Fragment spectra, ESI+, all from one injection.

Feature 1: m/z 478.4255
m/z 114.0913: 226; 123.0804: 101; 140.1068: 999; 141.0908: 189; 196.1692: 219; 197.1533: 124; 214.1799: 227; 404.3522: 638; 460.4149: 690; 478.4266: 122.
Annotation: The ion is C30H56NO3+. Retention time: 735 s.
Peak assignments: 478.4266: C30H56NO3+ (precursor); 460.4149: C30H54NO2+ loss of H2O; 404.3522: C26H46NO2+ loss of C4H10O; 214.1799: C12H24NO2+; 197.1533: C12H21O2+; 196.1692: C12H22NO+; 141.0908: C8H13O2+; 140.1068: C8H14NO+; 123.0804: C8H11O+; 114.0913: C6H12NO+

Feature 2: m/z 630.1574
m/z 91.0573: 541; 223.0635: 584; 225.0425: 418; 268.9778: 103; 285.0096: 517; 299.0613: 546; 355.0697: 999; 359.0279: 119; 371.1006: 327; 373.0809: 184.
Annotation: Unknown. Retention time: 727 s.

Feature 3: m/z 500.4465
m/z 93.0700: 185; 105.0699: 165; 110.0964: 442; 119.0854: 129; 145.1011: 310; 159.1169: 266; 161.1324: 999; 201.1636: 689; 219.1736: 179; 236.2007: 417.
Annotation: The ion is C33H58NO2+. Retention time: 756 s.
Peak assignments: 236.2007: C15H26NO+; 219.1736: C15H23O+; 201.1636: C15H21+; 161.1324: C12H17+; 159.1169: C12H15+; 145.1011: C11H13+; 119.0854: C9H11+; 110.0964: C7H12N+; 105.0699: C8H9+; 93.0700: C7H9+

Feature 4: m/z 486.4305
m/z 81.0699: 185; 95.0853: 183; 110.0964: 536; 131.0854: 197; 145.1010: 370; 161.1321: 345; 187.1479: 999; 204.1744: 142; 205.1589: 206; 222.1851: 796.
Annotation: The ion is C32H56NO2+. Retention time: 748 s.
Peak assignments: 222.1851: C14H24NO+; 205.1589: C14H21O+; 204.1744: C14H22N+; 187.1479: C14H19+; 161.1321: C12H17+; 145.1010: C11H13+; 131.0854: C10H11+; 110.0964: C7H12N+; 95.0853: C7H11+; 81.0699: C6H9+

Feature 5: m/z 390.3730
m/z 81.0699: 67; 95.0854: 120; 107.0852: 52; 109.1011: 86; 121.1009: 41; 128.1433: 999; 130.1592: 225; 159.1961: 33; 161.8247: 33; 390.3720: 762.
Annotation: The ion is C26H48NO+. Retention time: 743 s.
Candidates for C26H47NO [M+H]+, with the chance of each: N-octyloctadeca-9,12,15-trienamide, CCC=CCC=CCC=CCCCCCCCC(=O)NCCCCCCCC (0.10); other (0.90)
Peak assignments: 390.3720: C26H48NO+ (precursor); 130.1592: C8H20N+; 128.1433: C8H18N+; 121.1009: C9H13+; 109.1011: C8H13+; 107.0852: C8H11+; 95.0854: C7H11+; 81.0699: C6H9+

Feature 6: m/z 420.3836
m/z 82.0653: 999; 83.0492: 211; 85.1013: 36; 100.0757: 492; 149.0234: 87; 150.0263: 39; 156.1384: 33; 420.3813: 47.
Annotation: The ion is C27H50NO2+. Retention time: 747 s.
Peak assignments: 420.3813: C27H50NO2+ (precursor); 100.0757: C5H10NO+; 83.0492: C5H7O+; 82.0653: C5H8N+

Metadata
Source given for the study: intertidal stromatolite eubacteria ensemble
Mass spectrometer: Q Exactive
Sample metadata: site: S1; material: pool water (dissolved organic matter); method: C18 reverse phase, positive ESI, Q Exactive; setting: stromatolite barrage pool
Title: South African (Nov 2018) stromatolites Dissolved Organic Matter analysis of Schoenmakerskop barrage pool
